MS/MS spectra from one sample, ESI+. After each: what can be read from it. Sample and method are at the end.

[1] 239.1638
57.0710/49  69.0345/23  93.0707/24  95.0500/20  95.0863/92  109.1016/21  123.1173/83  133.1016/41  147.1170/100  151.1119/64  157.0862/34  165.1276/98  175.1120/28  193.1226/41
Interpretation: Composition C14H23O3+; not identified further. (p = 1.00). Retention 10.8 min.
Fragment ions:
- 57.0710 C4H9+ (C10H14O3 lost)
- 69.0345 C4H5O+ (C10H18O2 lost)
- 93.0707 C7H9+ (C7H14O3 lost)
- 95.0500 C6H7O+ (C8H16O2 lost)
- 95.0863 C7H11+ (C7H12O3 lost)
- 109.1016 C8H13+ (C6H10O3 lost)
- 123.1173 C9H15+ (C5H8O3 lost)
- 133.1016 C10H13+ (C4H10O3 lost)
- 147.1170 C11H15+ (C3H8O3 lost)
- 151.1119 C10H15O+ (C4H8O2 lost)
- 157.0862 C8H13O3+ (C6H10 lost)
- 165.1276 C11H17O+ (C3H6O2 lost)
- 175.1120 C12H15O+ (C2H8O2 lost)
- 193.1226 C12H17O2+ (C2H6O lost)

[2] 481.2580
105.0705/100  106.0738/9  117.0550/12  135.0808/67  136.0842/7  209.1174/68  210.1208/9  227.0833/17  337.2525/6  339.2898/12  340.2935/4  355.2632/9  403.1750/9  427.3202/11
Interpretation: C29H37O6+; most likely C29H36O6 as [M+H]+. No structure assigned. Class: Benzene and substituted derivatives. (p = 0.94). Retention 10.9 min.
Fragment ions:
- 105.0705 C8H9+
- 117.0550 C5H9O3+
- 209.1174 C12H17O3+
- 337.2525 C24H33O+ (C5H4O5 lost)

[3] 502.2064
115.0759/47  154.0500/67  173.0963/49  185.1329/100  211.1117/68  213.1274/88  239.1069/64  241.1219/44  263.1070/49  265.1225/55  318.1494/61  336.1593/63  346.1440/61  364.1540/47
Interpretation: C26H32NO9+; most likely C26H31NO9 as [M+H]+. No structure assigned. (p = 0.92). Retention 10.9 min.
Fragment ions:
- 115.0759 C6H11O2+
- 154.0500 C7H8NO3+
- 173.0963 C12H13O+
- 185.1329 C14H17+
- 211.1117 C15H15O+
- 213.1274 C15H17O+
- 239.1069 C16H15O2+
- 241.1219 C16H17O2+
- 263.1070 C18H15O2+
- 265.1225 C18H17O2+
- 318.1494 C21H20NO2+ (C5H12O7 lost)
- 336.1593 C21H22NO3+ (C5H10O6 lost)
- 346.1440 C19H22O6+•
- 364.1540 C22H22NO4+ (C4H10O5 lost)

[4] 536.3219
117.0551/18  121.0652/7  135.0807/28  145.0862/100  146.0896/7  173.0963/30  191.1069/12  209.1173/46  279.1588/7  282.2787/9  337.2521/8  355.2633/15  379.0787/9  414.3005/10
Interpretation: C29H46NO8+; most likely C29H42O8 as [M+NH4]+. No structure assigned. Class: Benzene and substituted derivatives. (p = 0.98). Retention 11.0 min.
Fragment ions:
- 117.0551 C5H9O3+
- 145.0862 C7H13O3+
- 173.0963 C12H13O+
- 191.1069 C12H15O2+
- 209.1173 C12H17O3+
- 279.1588 C16H23O4+
- 282.2787 C18H36NO+
- 337.2521 C24H33O+ (C5H13NO7 lost)
- 355.2633 C24H35O2+ (C5H11NO6 lost)
- 414.3005 C26H40NO3+ (C3H6O5 lost)

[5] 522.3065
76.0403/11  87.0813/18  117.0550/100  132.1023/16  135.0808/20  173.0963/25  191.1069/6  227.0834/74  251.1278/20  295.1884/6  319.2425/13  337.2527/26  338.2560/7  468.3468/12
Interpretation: Composition C28H44NO8+; not identified further. Another ion of the same compound would help confirm this. (p = 0.90). Retention 11.0 min.
Fragment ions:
- 87.0813 C5H11O+
- 117.0550 C5H9O3+
- 173.0963 C12H13O+
- 191.1069 C12H15O2+
- 251.1278 C14H19O4+
- 337.2527 C24H33O+ (C4H11NO7 lost)

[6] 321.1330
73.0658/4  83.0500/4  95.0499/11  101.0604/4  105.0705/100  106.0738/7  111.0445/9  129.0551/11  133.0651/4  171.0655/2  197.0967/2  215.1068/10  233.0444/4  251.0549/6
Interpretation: C17H21O6+; most likely C17H20O6 as [M+H]+. No structure assigned. (p = 0.74). Retention 10.8 min.
Fragment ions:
- 95.0499 C6H7O+
- 101.0604 C5H9O2+
- 105.0705 C8H9+
- 111.0445 C6H7O2+
- 129.0551 C6H9O3+ (C11H12O3 lost)
- 215.1068 C14H15O2+ (C3H6O4 lost)
- 251.0549 C12H11O6+ (C5H10 lost)

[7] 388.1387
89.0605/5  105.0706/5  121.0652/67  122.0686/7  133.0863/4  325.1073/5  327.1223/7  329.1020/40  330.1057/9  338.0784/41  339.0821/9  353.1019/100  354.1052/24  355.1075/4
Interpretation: C20H22NO7+; most likely C20H18O7 as [M+NH4]+. No structure assigned. (p = 0.97). Retention 11.0 min.
Fragment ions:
- 89.0605 C4H9O2+
- 105.0706 C8H9+
- 325.1073 C19H17O5+ (CH5NO2 lost)
- 327.1223 C19H19O5+ (CH3NO2 lost)
- 329.1020 C18H17O6+ (C2H5NO lost)
- 338.0784 C19H14O6+•
- 353.1019 C20H17O6+ (H2O + NH3 lost)

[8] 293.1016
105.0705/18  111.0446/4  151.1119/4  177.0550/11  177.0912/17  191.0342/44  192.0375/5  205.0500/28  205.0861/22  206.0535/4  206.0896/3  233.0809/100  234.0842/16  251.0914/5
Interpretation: C15H17O6+; most likely C15H16O6 as [M+H]+. No structure assigned. (p = 1.00). Retention 10.9 min.
Fragment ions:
- 105.0705 C8H9+ (C7H8O6 lost)
- 177.0550 C10H9O3+ (C5H8O3 lost)
- 177.0912 C11H13O2+ (C4H4O4 lost)
- 191.0342 C10H7O4+ (C5H10O2 lost)
- 205.0500 C11H9O4+ (C4H8O2 lost)
- 205.0861 C12H13O3+ (C3H4O3 lost)
- 233.0809 C13H13O4+ (C2H4O2 lost)
- 251.0914 C13H15O5+ (C2H2O lost)

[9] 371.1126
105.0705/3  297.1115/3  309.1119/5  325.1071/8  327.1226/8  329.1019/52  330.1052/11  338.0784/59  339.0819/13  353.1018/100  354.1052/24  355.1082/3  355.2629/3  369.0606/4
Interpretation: C20H19O7+; most likely C20H18O7 as [M+H]+. No structure assigned. (p = 0.92). Retention 11.0 min.
Fragment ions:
- 309.1119 C19H17O4+ (CH2O3 lost)
- 325.1071 C19H17O5+ (CH2O2 lost)
- 327.1226 C19H19O5+ (CO2 lost)
- 329.1019 C18H17O6+ (C2H2O lost)
- 338.0784 C19H14O6+•
- 353.1018 C20H17O6+ (H2O lost)

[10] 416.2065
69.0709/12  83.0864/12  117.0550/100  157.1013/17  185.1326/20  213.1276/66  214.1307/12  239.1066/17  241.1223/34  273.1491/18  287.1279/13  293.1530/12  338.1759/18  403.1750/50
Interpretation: C23H30NO6+; most likely C23H29NO6 as [M+H]+. No structure assigned. (p = 0.95). Retention 10.9 min.
Chance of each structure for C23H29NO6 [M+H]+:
- CC=C(C=C(C)C=C(C)C=CC=C(C)C(=O)C1C(=O)NC2(O)CCOC12)C(=O)OC: 26%
- not listed: 74%
Fragment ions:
- 69.0709 C5H9+
- 83.0864 C6H11+
- 117.0550 C5H9O3+
- 157.1013 C12H13+
- 185.1326 C14H17+
- 213.1276 C15H17O+
- 239.1066 C16H15O2+ (C7H15NO4 lost)
- 241.1223 C16H17O2+ (C7H13NO4 lost)
- 273.1491 C17H21O3+ (C6H9NO3 lost)
- 287.1279 C17H19O4+ (C6H11NO2 lost)
- 293.1530 C20H21O2+ (C3H9NO4 lost)
- 338.1759 C21H24NO3+ (C2H6O3 lost)

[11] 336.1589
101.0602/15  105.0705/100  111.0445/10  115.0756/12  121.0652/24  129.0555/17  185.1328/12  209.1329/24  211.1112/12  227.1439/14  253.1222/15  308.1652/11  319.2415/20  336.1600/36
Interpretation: Composition C21H22NO3+; not identified further. (p = 0.98). Retention 10.8 min.
Fragment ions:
- 101.0602 C5H9O2+
- 105.0705 C8H9+
- 111.0445 C6H7O2+
- 115.0756 C6H11O2+
- 129.0555 C6H9O3+
- 185.1328 C14H17+ (C7H5NO3 lost)
- 209.1329 C16H17+ (C5H5NO3 lost)
- 227.1439 C16H19O+ (C5H3NO2 lost)
- 253.1222 C17H17O2+ (C4H5NO lost)
- 308.1652 C20H22NO2+ (CO lost)
- 336.1600 C21H22NO3+ (precursor)

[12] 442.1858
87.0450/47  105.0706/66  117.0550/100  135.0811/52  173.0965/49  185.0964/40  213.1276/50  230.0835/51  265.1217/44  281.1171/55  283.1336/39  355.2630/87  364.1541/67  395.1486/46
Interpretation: Composition C24H28NO7+; not identified further. (p = 0.94). Retention 10.8 min.
Fragment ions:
- 87.0450 C4H7O2+
- 105.0706 C8H9+
- 117.0550 C5H9O3+
- 173.0965 C12H13O+
- 185.0964 C13H13O+
- 213.1276 C15H17O+
- 265.1217 C18H17O2+ (C6H11NO5 lost)
- 281.1171 C18H17O3+ (C6H11NO4 lost)
- 283.1336 C18H19O3+ (C6H9NO4 lost)
- 364.1541 C22H22NO4+ (C2H6O3 lost)
- 395.1486 C23H23O6+ (CH5NO lost)

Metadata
Source: Fusarium fujikuroi
Instrument: Q Exactive
Study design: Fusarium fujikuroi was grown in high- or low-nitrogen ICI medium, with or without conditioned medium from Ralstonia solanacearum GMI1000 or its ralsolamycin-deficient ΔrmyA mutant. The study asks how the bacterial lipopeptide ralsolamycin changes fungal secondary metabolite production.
Material: culture extract
Treatment: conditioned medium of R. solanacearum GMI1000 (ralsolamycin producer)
Medium: low-nitrogen ICI medium (6 mM NH4NO3)
Data set: Fusarium
MassIVE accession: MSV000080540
